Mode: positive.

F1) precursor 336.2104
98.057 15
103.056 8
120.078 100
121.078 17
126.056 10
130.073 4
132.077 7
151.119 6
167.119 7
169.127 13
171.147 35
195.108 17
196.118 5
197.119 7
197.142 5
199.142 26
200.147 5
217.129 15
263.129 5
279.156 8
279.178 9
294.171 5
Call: No confident match or formula. RT 4.9 min.

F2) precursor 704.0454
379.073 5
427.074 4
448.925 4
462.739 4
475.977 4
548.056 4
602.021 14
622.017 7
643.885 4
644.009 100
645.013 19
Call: Unassigned. RT 7.9 min.

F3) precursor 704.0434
84.957 6
501.057 6
602.023 8
622.030 15
644.008 100
644.951 5
645.015 13 C23H27BrKO14+
Call: Precursor ion composition C25H29BrFKNO14+; no structure assigned. RT 8.8 min.

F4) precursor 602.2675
116.069 16
120.075 5 C3H10N3O2+
167.082 19
215.084 9
217.132 100 C13H17N2O+
218.137 16
243.078 6
245.124 30 C9H17N4O4+
246.131 6
257.090 6
263.135 9 C9H19N4O5+
340.131 27 C15H22N3O4S+
360.186 12
459.194 6 C24H31N2O5S+
Call: Ion C29H40N5O7S+, likely [M+H]+ of C29H39N5O7S; structure open. RT 4.8 min.
Chance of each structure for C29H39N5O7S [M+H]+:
  CSCCC(NC(=O)C1CCC(=O)N1)C(=O)N1CCCC1C(=O)NC(Cc1ccccc1)C(=O)N1CCCC1C(=O)O (in silico) 22%
  not listed 78%

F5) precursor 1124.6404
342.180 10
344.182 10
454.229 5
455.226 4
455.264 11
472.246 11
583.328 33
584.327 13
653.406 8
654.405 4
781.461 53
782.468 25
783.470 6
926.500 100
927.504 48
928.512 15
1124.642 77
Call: Not annotated. RT 5.0 min.

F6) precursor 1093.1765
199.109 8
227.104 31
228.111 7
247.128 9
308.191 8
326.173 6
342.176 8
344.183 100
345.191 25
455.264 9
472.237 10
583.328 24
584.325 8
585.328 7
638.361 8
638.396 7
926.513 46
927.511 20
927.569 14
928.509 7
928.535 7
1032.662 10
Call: Not annotated. RT 5.8 min.

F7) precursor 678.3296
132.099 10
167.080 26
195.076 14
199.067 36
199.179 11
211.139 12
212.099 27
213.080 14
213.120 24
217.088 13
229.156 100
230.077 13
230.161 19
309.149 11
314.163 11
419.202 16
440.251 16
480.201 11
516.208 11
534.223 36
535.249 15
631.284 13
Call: Unknown. RT 5.0 min.

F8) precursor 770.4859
199.140 8
245.125 7
279.167 5
298.212 4 C15H28N3O3+
360.196 5
376.227 11
473.275 100
474.281 27
475.288 5
572.351 6
770.493 4
Call: Ion C40H64N7O8+, likely [M+H]+ of C40H63N7O8; structure open. Likely class: Polypeptides. RT 5.2 min.
Chance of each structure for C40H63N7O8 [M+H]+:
  CC(C)CC(NC(=O)C(Cc1ccccc1)NC(=O)C1CCCN1C(=O)C1CCCN1C(=O)C(NC(=O)C(NC(=O)C(N)C(C)C)C(C)C)C(C)C)C(=O)O (in silico) 15%
  not listed 85%

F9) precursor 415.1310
171.043 100
172.049 10
181.064 14
182.058 6 C12H8NO+
199.028 5
199.073 79
200.077 12
210.083 5
239.114 5
256.092 19
Call: [M+H]+, C21H22N2O5S, CCOc1ccc2ccccc2c1C(=O)NC1C(=O)N2C1SC(C)(C)C2C(=O)O, nafcillin [level 2]. RT 6.1 min.

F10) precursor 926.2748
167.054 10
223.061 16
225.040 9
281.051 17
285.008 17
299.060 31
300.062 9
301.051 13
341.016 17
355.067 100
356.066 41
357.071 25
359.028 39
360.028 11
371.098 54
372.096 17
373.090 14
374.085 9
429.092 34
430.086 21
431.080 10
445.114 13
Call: Unassigned. RT 6.8 min.

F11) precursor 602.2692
116.068 16
167.076 14
215.085 6
217.132 100 C13H17N2O+
218.135 16
243.073 10
245.129 33
246.127 8
257.098 8 C16H17OS+
263.138 13 C14H19N2O3+
340.134 36 C20H22NO2S+
341.132 7
360.193 15
361.198 4
459.203 10
487.212 5
Call: Ion C29H40N5O7S+, likely [M+H]+ of C29H39N5O7S; structure open. RT 4.8 min.
Chance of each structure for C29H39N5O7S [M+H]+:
  CSCCC(NC(=O)C1CCC(=O)N1)C(=O)N1CCCC1C(=O)NC(Cc1ccccc1)C(=O)N1CCCC1C(=O)O (in silico) 22%
  not listed 78%

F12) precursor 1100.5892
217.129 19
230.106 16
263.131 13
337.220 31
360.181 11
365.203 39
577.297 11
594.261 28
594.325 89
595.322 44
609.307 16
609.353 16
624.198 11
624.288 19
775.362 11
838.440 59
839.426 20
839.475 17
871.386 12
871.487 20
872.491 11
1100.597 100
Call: Unknown. RT 4.8 min.

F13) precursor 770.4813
169.135 6
195.115 5 C15H15+
197.132 6 C15H17+
199.141 13
245.126 13
279.173 4 C20H23O+
298.209 5
342.181 4
360.186 7 C14H26N5O6+
376.215 18
377.216 5
395.265 5
473.275 100
474.275 30
475.286 5
572.349 6
770.475 9 C40H64N7O8+ (precursor)
Call: Ion C40H64N7O8+, likely [M+H]+ of C40H63N7O8; structure open. Likely class: Polypeptides. RT 5.3 min.
Chance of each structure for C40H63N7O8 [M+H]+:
  CC(C)CC(NC(=O)C(Cc1ccccc1)NC(=O)C1CCCN1C(=O)C1CCCN1C(=O)C(NC(=O)C(NC(=O)C(N)C(C)C)C(C)C)C(C)C)C(=O)O (in silico) 15%
  not listed 85%

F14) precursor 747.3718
86.095 6 C5H12N+
116.068 13
183.148 6 C10H19N2O+
233.126 100 C13H17N2O2+
234.128 14
261.123 49 C14H17N2O3+
262.131 8
279.136 8
372.191 7
376.192 15
441.251 5
469.242 11
469.285 4
632.299 6 C35H42N3O8+
Call: Ion C39H51N6O9+, likely [M+H]+ of C39H50N6O9; structure open. Likely class: Polypeptides. RT 5.3 min.

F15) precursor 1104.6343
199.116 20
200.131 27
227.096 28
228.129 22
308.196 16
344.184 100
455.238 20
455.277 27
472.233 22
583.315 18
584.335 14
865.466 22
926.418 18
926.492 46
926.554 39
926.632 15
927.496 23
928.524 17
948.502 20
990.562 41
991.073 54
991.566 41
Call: No confident match or formula. RT 5.8 min.

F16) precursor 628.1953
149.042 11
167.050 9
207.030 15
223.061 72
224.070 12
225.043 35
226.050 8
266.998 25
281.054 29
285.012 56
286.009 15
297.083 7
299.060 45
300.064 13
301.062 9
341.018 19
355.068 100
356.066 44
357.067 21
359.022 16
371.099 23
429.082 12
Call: Unassigned. RT 6.8 min.

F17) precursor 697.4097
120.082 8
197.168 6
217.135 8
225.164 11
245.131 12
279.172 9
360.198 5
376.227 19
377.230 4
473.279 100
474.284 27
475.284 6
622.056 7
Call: Unknown. RT 5.9 min.

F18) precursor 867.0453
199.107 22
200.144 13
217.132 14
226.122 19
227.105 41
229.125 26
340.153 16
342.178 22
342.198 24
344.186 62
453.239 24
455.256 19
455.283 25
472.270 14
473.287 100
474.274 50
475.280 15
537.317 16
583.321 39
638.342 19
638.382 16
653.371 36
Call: Unknown. RT 5.8 min.

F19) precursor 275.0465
116.049 12 C8H6N+
132.012 5 C4H6NO2S+
144.043 100 C9H6NO+
145.047 16
Call: Ion C13H11N2O3S+, likely [M+H]+ of C13H10N2O3S; structure open. RT 5.3 min.
Chance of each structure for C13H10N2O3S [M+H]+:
  Indolokine A4, O=C(C1=NC(C(=O)O)CS1)c1c[nH]c2ccccc12 49%
  not listed 51%

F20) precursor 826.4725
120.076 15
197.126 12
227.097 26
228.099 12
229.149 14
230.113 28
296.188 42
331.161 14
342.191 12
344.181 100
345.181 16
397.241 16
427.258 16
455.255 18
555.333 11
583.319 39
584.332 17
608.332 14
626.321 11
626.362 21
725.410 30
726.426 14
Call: No confident match or formula. RT 5.4 min.

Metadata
Organism: Staphylococcus aureus
MS platform: impact
Strain: D592
Medium: RPMI + 10% LB
Method: positive polarity, MS2
Time: 5.25 h
Dataset: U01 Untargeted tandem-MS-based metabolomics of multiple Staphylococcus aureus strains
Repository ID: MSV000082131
